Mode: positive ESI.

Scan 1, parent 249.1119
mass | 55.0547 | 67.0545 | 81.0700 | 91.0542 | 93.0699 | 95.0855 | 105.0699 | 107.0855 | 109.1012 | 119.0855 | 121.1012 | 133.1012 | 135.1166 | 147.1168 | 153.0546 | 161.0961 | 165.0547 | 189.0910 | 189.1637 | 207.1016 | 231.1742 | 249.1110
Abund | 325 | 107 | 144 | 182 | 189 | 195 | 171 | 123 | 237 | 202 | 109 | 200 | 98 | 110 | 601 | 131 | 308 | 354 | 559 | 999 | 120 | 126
annotation | C4H7+ | C5H7+ | C6H9+ | C7H7+ | C7H9+ | C7H11+ | C8H9+ | C8H11+ | C8H13+ | C9H11+ | C9H13+ | C10H13+ | C10H15+ | C11H15+ | C8H9O3+ | C11H13O+ | C9H9O3+ | C12H13O2+ | - | C12H15O3+ | - | precursor
Annotation: Ion formula C14H17O4+; adduct and structure open. (p = 0.99). tR 3.5 min.

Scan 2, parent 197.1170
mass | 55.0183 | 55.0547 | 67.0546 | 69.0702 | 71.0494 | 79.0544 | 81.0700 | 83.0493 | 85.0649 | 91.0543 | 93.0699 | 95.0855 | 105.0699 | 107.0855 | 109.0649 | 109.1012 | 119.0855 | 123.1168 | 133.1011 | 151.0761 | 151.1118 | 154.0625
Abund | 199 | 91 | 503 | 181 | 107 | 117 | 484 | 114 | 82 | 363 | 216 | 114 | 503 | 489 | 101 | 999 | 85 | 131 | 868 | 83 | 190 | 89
annotation | C3H3O+ | C4H7+ | C5H7+ | C5H9+ | C4H7O+ | C6H7+ | C6H9+ | C5H7O+ | C5H9O+ | C7H7+ | C7H9+ | C7H11+ | C8H9+ | C8H11+ | C7H9O+ | C8H13+ | C9H11+ | C9H15+ | C10H13+ | C9H11O2+ | C10H15O+ | -
Annotation: Ion formula C11H17O3+; adduct and structure open. (p = 1.00). tR 3.4 min.

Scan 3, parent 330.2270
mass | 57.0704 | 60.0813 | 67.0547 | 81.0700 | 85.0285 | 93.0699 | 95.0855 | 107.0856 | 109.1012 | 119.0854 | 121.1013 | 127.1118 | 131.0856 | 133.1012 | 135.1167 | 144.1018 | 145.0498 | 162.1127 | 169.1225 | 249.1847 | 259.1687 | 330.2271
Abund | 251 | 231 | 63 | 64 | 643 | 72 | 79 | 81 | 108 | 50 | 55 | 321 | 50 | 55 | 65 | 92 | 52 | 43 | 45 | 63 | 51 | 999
annotation | C4H9+ | C3H10N+ | C5H7+ | C6H9+ | C4H5O2+ | C7H9+ | C7H11+ | C8H11+ | C8H13+ | C9H11+ | C9H13+ | C8H15O+ | C10H11+ | C10H13+ | C10H15+ | C7H14NO2+ | C6H9O4+ | C7H16NO3+ | C10H17O2+ | C16H25O2+ | C17H23O2+ | precursor
Annotation: Level 3: CAR 10:1;O | C17H31NO5 | [M+H]+. tR 3.5 min.

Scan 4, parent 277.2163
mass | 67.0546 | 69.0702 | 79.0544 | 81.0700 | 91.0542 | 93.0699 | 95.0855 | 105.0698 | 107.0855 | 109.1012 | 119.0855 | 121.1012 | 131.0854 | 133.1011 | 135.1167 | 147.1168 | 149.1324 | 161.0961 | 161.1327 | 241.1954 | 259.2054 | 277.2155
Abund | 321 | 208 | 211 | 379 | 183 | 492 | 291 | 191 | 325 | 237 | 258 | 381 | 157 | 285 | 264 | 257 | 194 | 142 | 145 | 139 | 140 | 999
annotation | C5H7+ | C5H9+ | C6H7+ | C6H9+ | C7H7+ | C7H9+ | C7H11+ | C8H9+ | C8H11+ | C8H13+ | C9H11+ | C9H13+ | C10H11+ | C10H13+ | C10H15+ | C11H15+ | C11H17+ | C11H13O+ | C12H17+ | C18H25+ | C18H27O+ | precursor
Annotation: Ion formula C18H29O2+; adduct and structure open. (p = 1.00). tR 3.5 min.

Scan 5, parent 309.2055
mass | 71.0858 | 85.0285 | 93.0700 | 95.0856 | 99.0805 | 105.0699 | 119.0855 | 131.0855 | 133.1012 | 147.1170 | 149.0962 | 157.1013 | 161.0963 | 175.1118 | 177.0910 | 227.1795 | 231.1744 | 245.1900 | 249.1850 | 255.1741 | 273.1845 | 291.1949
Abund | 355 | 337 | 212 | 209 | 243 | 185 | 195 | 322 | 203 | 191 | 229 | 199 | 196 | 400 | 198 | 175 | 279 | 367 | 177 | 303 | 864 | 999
annotation | C5H11+ | C4H5O2+ | C7H9+ | C7H11+ | C6H11O+ | C8H9+ | C9H11+ | C10H11+ | C10H13+ | C11H15+ | C10H13O+ | C12H13+ | C11H13O+ | C12H15O+ | C11H13O2+ | C17H23+ | C16H23O+ | C17H25O+ | C16H25O2+ | C18H23O+ | C18H25O2+ | C18H27O3+
Annotation: Ion formula C18H29O4+; adduct and structure open. (p = 1.00). tR 3.6 min.
Candidates, with the chance of each: 0.10 CCCCCC(=O)C=CC1CCC(=O)C1CCCCC(=O)O as [M+H]+ (in silico); 0.08 CCCCCC(=O)CCC1C(O)CC(O)C1CC=CCC(=O)O as [M+H-H2O]+; 0.04 CCCCCC(=O)CCC1C(=O)C=CC1CCCCC(=O)O as [M+H]+ (in silico); 0.78 not listed

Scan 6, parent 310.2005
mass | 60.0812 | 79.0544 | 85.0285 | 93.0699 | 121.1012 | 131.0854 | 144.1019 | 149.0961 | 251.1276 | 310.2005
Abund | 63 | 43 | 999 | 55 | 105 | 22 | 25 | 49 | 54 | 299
annotation | C3H10N+ | C6H7+ | C4H5O2+ | C7H9+ | C9H13+ | - | - | C10H13O+ | C14H19O4+ | precursor
Annotation: [M+H]+ of CAR 10:3, C17H27NO4 (rule-based lipid annotation). tR 3.4 min.

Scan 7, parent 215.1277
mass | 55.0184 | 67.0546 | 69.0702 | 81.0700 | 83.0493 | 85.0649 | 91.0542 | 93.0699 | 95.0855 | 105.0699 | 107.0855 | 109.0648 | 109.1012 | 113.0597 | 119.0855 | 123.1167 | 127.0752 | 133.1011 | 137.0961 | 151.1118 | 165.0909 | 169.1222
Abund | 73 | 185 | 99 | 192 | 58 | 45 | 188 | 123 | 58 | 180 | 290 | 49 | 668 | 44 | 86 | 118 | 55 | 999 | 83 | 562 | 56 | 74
annotation | C3H3O+ | C5H7+ | C5H9+ | C6H9+ | C5H7O+ | C5H9O+ | C7H7+ | C7H9+ | C7H11+ | C8H9+ | C8H11+ | C7H9O+ | C8H13+ | C6H9O2+ | C9H11+ | C9H15+ | C7H11O2+ | C10H13+ | C9H13O+ | C10H15O+ | C10H13O2+ | C10H17O2+
Annotation: Ion C11H19O4+, likely [M+H]+ of C11H18O4; structure open. (p = 0.85). tR 3.4 min.

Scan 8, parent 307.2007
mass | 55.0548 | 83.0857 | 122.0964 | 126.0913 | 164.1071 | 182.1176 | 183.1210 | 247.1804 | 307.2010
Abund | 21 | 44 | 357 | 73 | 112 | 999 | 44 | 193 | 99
annotation | - | C6H11+ | C8H12N+ | C7H12NO+ | C10H14NO+ | C10H16NO2+ | - | C15H23N2O+ | precursor
Annotation: Best ion formula, uncertain: C17H27N2O3+. (p = 0.51). tR 3.5 min.

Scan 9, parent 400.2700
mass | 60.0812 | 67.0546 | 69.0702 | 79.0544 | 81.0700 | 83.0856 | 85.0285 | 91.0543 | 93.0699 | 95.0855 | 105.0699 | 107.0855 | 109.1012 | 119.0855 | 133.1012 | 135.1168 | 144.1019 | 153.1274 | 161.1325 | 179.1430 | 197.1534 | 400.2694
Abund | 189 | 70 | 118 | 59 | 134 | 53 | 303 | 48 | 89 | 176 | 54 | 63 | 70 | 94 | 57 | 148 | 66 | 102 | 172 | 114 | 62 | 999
annotation | C3H10N+ | C5H7+ | C5H9+ | C6H7+ | C6H9+ | C6H11+ | C4H5O2+ | C7H7+ | C7H9+ | C7H11+ | C8H9+ | C8H11+ | C8H13+ | C9H11+ | C10H13+ | C10H15+ | C7H14NO2+ | C10H17O+ | C12H17+ | C12H19O+ | C12H21O2+ | precursor
Annotation: Level 3: CAR 14:2;O2 | C21H37NO6 | [M+H]+. tR 3.5 min.

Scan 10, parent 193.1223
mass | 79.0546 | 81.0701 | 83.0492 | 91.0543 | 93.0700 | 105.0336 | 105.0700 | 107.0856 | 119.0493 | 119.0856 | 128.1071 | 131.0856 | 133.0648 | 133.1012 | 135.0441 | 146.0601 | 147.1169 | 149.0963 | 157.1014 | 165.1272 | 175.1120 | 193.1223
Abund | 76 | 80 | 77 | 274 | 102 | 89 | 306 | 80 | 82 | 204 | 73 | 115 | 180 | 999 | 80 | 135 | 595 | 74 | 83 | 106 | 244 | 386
annotation | C6H7+ | C6H9+ | C5H7O+ | C7H7+ | C7H9+ | C7H5O+ | C8H9+ | C8H11+ | C8H7O+ | C9H11+ | - | C10H11+ | C9H9O+ | C10H13+ | C8H7O2+ | - | C11H15+ | C10H13O+ | C12H13+ | C11H17O+ | C12H15O+ | precursor
Annotation: Ion formula C12H17O2+; adduct and structure open. (p = 1.00). tR 3.6 min.

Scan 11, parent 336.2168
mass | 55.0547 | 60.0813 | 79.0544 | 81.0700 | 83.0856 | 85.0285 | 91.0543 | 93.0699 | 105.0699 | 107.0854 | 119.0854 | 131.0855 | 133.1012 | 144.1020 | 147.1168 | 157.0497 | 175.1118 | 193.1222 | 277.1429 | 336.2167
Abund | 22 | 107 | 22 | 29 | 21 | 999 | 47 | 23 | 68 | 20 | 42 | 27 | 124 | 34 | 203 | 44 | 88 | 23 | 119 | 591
annotation | - | C3H10N+ | - | - | - | C4H5O2+ | C7H7+ | - | C8H9+ | - | C9H11+ | - | C10H13+ | - | C11H15+ | C7H9O4+ | C12H15O+ | - | C16H21O4+ | precursor
Annotation: Ion formula C19H30NO4+; adduct and structure open. (p = 1.00). tR 3.5 min.

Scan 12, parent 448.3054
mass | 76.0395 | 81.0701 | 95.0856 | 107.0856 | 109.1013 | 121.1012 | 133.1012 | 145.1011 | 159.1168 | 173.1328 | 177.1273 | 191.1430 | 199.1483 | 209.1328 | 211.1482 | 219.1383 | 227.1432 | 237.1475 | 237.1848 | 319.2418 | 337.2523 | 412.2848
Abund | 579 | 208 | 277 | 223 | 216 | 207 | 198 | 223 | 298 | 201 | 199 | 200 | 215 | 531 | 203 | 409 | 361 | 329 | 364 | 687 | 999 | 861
annotation | C2H6NO2+ | C6H9+ | C7H11+ | C8H11+ | C8H13+ | C9H13+ | C10H13+ | C11H13+ | C12H15+ | C13H17+ | C12H17O+ | C13H19O+ | C15H19+ | C16H17+ | C16H19+ | C14H19O2+ | C16H19O+ | C14H21O3+ | C15H25O2+ | C24H31+ | C24H33O+ | C26H38NO3+
Annotation: Ion formula C26H42NO5+; adduct and structure open. (p = 1.00). tR 3.5 min.

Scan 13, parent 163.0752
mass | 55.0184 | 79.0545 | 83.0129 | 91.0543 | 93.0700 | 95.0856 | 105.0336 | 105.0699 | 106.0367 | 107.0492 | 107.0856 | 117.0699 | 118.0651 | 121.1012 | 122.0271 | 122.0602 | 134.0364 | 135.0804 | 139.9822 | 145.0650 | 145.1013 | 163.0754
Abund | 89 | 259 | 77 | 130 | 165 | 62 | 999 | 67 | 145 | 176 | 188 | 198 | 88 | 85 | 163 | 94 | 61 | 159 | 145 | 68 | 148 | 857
annotation | C3H3O+ | C6H7+ | C4H3O2+ | C7H7+ | C7H9+ | - | C7H5O+ | C8H9+ | - | C7H7O+ | C8H11+ | C9H9+ | - | - | - | - | - | C9H11O+ | - | C10H9O+ | - | precursor
Annotation: Ion formula C10H11O2+; adduct and structure open. (p = 1.00). tR 3.5 min.

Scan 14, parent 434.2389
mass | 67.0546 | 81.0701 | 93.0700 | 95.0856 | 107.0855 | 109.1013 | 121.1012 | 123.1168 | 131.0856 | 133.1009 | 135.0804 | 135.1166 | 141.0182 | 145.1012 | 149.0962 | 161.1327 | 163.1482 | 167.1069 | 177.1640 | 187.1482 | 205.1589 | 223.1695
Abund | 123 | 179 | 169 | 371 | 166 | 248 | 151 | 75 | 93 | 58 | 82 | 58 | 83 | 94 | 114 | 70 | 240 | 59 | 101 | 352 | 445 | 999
annotation | C5H7+ | C6H9+ | C7H9+ | C7H11+ | C8H11+ | C8H13+ | C9H13+ | C9H15+ | C10H11+ | C10H13+ | C9H11O+ | C10H15+ | C6H5O4+ | C11H13+ | C10H13O+ | C12H17+ | C12H19+ | C10H15O2+ | C13H21+ | C14H19+ | C14H21O+ | C14H23O2+
Annotation: Ion C20H36NO9+, likely [M+NH4]+ of C20H32O9; structure open. (p = 0.99). tR 3.5 min.

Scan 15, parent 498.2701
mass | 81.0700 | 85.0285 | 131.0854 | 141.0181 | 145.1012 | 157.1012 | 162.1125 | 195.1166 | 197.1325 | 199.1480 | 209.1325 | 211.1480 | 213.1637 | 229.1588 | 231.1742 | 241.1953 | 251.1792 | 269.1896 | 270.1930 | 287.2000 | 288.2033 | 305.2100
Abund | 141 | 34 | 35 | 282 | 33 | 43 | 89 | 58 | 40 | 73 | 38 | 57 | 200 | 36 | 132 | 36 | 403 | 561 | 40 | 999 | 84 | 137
annotation | C6H9+ | - | - | C6H5O4+ | - | C12H13+ | C7H16NO3+ | C15H15+ | - | C15H19+ | - | C16H19+ | C16H21+ | - | C16H23O+ | - | C19H23+ | C19H25O+ | - | C19H27O2+ | - | C19H29O3+
Annotation: Ion C25H40NO9+, likely [M+NH4]+ of C25H36O9; structure open. Likely class: Steroids and steroid derivatives. (p = 0.93). tR 3.4 min.
Candidates for C25H36O9 [M+NH4]+, with the chance of each: 0.10 11-Oxo-androsterone glucuronide, CC12CC(=O)C3C(CCC4CC(OC5OC(C(=O)O)C(O)C(O)C5O)CCC43C)C1CCC2=O; 0.90 not listed

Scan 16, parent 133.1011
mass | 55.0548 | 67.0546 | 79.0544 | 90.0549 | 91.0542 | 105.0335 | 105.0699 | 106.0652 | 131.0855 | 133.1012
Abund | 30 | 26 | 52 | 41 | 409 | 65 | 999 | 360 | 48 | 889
annotation | - | - | C6H7+ | - | C7H7+ | - | C8H9+ | - | - | precursor
Annotation: Ion formula C10H13+; adduct and structure open. (p = 1.00). tR 3.4 min.

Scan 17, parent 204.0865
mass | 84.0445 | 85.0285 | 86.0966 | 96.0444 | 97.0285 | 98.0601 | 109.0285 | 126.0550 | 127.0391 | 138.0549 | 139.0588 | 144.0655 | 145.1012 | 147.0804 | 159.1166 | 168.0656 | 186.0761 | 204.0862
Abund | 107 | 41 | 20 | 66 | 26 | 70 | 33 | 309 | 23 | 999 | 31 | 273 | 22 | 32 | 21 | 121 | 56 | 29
annotation | C4H6NO+ | C4H5O2+ | - | C5H6NO+ | - | C5H8NO+ | - | C6H8NO2+ | - | C7H8NO2+ | - | C6H10NO3+ | - | - | - | C8H10NO3+ | C8H12NO4+ | precursor
Annotation: Ion formula C8H14NO5+; adduct and structure open. Likely class: Organooxygen compounds. (p = 1.00). tR 3.4 min.

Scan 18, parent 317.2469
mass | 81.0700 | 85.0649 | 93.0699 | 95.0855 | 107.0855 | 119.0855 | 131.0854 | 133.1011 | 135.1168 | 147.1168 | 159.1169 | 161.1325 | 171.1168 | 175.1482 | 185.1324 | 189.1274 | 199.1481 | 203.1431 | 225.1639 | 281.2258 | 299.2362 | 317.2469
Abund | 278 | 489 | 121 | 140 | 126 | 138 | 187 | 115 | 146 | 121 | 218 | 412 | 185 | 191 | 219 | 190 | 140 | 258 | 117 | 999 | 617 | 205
annotation | C6H9+ | C5H9O+ | C7H9+ | C7H11+ | C8H11+ | C9H11+ | C10H11+ | C10H13+ | C10H15+ | C11H15+ | C12H15+ | C12H17+ | C13H15+ | C13H19+ | C14H17+ | - | C15H19+ | - | - | C21H29+ | C21H31O+ | precursor
Annotation: Formula C21H32O2, ion [M+H]+. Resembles pregnenolone (CC(=O)C1CCC2C3CC=C4CC(O)CCC4(C)C3CCC12C) but not peak for peak; possibly an isomer. tR 3.4 min.

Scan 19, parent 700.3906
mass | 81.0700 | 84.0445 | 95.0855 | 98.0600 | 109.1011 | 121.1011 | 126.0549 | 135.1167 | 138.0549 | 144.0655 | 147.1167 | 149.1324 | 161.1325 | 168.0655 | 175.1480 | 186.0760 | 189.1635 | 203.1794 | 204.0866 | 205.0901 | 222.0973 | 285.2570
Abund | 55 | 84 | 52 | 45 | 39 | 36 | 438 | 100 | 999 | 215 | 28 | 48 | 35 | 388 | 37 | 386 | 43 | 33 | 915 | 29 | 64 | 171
annotation | C6H9+ | C4H6NO+ | C7H11+ | C5H8NO+ | - | - | C6H8NO2+ | C10H15+ | C7H8NO2+ | C6H10NO3+ | - | C11H17+ | - | C8H10NO3+ | - | C8H12NO4+ | C14H21+ | - | C8H14NO5+ | - | C8H16NO6+ | C21H33+
Annotation: Ion formula C35H58NO13+; adduct and structure open. Likely class: Steroids and steroid derivatives. (p = 0.92). tR 3.4 min.

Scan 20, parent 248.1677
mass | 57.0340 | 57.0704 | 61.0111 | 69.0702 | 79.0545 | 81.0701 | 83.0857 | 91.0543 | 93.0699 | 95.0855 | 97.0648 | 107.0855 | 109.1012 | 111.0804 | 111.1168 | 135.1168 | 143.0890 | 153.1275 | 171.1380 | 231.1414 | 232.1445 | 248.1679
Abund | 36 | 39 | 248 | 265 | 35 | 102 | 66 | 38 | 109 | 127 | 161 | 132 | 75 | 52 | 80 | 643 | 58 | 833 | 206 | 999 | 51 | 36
annotation | - | - | C2H5S+ | C5H9+ | - | C6H9+ | C6H11+ | - | C7H9+ | C7H11+ | C6H9O+ | C8H11+ | C8H13+ | C7H11O+ | C8H15+ | C10H15+ | C8H15S+ | C10H17O+ | C10H19O2+ | C12H23O2S+ | - | precursor
Annotation: Ion formula C12H26NO2S+; adduct and structure open. (p = 0.98). tR 3.6 min.

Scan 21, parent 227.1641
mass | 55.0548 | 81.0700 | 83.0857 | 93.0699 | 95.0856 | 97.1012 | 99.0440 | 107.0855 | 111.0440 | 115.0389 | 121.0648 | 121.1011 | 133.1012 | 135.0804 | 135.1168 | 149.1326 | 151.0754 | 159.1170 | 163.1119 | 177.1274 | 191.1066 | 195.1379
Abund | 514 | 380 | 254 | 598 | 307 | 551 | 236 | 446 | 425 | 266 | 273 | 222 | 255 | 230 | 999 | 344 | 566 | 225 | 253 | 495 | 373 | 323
annotation | C4H7+ | C6H9+ | C6H11+ | C7H9+ | C7H11+ | C7H13+ | C5H7O2+ | C8H11+ | C6H7O2+ | C5H7O3+ | C8H9O+ | C9H13+ | C10H13+ | - | C10H15+ | C11H17+ | - | C12H15+ | C11H15O+ | C12H17O+ | - | C12H19O2+
Annotation: Ion formula C13H23O3+; adduct and structure open. (p = 1.00). tR 3.4 min.

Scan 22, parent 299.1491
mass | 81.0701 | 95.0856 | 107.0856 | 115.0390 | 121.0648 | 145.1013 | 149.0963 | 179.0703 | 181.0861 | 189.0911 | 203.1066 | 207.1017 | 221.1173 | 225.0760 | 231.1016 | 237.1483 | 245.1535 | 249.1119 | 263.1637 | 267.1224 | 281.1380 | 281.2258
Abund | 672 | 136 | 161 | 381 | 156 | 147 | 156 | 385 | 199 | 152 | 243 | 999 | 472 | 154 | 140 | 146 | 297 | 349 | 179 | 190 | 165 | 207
annotation | C6H9+ | C7H11+ | C8H11+ | C5H7O3+ | C8H9O+ | C11H13+ | C10H13O+ | C10H11O3+ | C10H13O3+ | C12H13O2+ | C13H15O2+ | C12H15O3+ | C13H17O3+ | C11H13O5+ | C14H15O3+ | C14H21O3+ | - | C14H17O4+ | - | C14H19O5+ | C15H21O5+ | -
Annotation: Ion C15H23O6+, likely [M+H]+ of C15H22O6; structure open. (p = 0.93). tR 3.5 min.

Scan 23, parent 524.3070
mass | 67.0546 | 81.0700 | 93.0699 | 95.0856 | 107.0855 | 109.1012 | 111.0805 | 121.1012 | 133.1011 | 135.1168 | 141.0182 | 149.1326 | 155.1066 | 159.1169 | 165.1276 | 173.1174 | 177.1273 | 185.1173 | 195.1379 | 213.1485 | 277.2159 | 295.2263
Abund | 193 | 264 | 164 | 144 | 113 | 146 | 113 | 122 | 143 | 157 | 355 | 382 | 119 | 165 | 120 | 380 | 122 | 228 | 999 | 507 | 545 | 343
annotation | C5H7+ | C6H9+ | C7H9+ | C7H11+ | C8H11+ | C8H13+ | C7H11O+ | C9H13+ | C10H13+ | C10H15+ | C6H5O4+ | C11H17+ | C9H15O2+ | C12H15+ | C11H17O+ | C9H17O3+ | C12H17O+ | C10H17O3+ | C12H19O2+ | C12H21O3+ | C18H29O2+ | C18H31O3+
Annotation: Ion C24H46NO11+, likely [M+NH4]+ of C24H42O11; structure open. (p = 0.98). tR 3.5 min.

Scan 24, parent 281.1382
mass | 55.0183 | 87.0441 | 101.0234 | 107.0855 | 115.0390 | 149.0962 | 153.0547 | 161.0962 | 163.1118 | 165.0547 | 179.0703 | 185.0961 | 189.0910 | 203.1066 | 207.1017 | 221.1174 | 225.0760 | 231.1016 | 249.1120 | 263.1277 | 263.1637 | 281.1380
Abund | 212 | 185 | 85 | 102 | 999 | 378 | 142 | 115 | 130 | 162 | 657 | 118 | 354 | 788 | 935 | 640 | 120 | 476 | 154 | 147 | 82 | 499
annotation | C3H3O+ | C4H7O2+ | C4H5O3+ | C8H11+ | C5H7O3+ | C10H13O+ | C8H9O3+ | C11H13O+ | C11H15O+ | C9H9O3+ | C10H11O3+ | C13H13O+ | C12H13O2+ | C13H15O2+ | C12H15O3+ | C13H17O3+ | C11H13O5+ | C14H15O3+ | C14H17O4+ | C15H19O4+ | - | precursor
Annotation: Ion formula C15H21O5+; adduct and structure open. (p = 0.99). tR 3.5 min.

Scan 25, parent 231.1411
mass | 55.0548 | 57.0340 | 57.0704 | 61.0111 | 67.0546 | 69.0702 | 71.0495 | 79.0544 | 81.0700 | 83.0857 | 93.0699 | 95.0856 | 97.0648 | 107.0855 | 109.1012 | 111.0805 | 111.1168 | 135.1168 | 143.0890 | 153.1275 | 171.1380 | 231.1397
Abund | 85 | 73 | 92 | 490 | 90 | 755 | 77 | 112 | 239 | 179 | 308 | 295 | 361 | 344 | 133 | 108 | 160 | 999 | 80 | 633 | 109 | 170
annotation | C4H7+ | C3H5O+ | C4H9+ | C2H5S+ | C5H7+ | C5H9+ | C4H7O+ | C6H7+ | C6H9+ | C6H11+ | C7H9+ | C7H11+ | C6H9O+ | C8H11+ | C8H13+ | C7H11O+ | C8H15+ | C10H15+ | C8H15S+ | C10H17O+ | C10H19O2+ | precursor
Annotation: Ion formula C12H23O2S+; adduct and structure open. (p = 0.99). tR 3.6 min.

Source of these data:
Source: Homo sapiens
Mass spectrometer: Q Exactive
Preparation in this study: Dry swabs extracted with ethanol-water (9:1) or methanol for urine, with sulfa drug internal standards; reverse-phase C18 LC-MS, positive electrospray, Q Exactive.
Method: C18 positive ESI, Q Exactive
Material: urine
Extract: methanol
Clinical group: healthy
Dataset: Amerindians UrbanizationGradient
